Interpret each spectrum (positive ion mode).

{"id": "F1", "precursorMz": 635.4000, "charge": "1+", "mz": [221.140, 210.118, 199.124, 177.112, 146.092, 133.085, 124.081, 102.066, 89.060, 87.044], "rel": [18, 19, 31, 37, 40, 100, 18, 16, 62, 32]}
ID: The ion is C32H59O12+. Retention time: 4.4 min.

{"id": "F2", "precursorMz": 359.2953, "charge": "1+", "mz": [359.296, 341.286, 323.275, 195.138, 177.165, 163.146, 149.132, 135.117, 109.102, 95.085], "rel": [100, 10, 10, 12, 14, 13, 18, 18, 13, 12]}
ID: The ion is C24H39O2+. Class: Steroids and steroid derivatives. Retention time: 6.1 min.

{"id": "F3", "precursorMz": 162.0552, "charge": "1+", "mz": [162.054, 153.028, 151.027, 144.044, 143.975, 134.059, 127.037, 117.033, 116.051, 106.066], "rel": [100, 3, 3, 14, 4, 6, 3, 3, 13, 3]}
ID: The ion is C9H8NO2+. May be an in-source fragment. Retention time: 1.6 min.

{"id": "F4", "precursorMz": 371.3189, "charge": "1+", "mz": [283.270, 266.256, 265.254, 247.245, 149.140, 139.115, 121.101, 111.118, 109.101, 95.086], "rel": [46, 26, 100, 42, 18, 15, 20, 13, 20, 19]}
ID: Likely formula C22H42O4 ([M+H]+, ion C22H43O4+). Class: Fatty Acyls. Retention time: 7.7 min.
Ranked candidates for C22H42O4 [M+H]+: 12-butanoyloxyoctadecanoic acid, CCCCCCC(CCCCCCCCCCC(=O)O)OC(=O)CCC, p=0.08 | 9-butanoyloxyoctadecanoic acid, CCCCCCCCCC(CCCCCCCC(=O)O)OC(=O)CCC, p=0.06 | not listed, p=0.86

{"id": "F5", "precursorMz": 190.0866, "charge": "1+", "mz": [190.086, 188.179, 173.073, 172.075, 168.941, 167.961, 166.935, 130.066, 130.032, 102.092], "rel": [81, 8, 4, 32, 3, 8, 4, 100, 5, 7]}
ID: Assigned ions: 172.075 C11H10NO+, 130.066 C9H8N+. Likely formula C11H11NO2 ([M+H]+, ion C11H12NO2+). Retention time: 3.4 min.
Ranked candidates for C11H11NO2 [M+H]+: Indole-3-propionic acid, O=C(O)CCc1c[nH]c2ccccc12, p=0.27 | not listed, p=0.73

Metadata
Sample origin: Homo sapiens
Acquired on: impact
Study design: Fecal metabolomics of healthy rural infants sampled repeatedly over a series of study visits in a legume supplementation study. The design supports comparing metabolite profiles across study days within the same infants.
Extract: ethanol-water (9:1)
Material: feces
Time: day 12
Method: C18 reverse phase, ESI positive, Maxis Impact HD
Clinical group: healthy
Title: Malawi Legume Study
MassIVE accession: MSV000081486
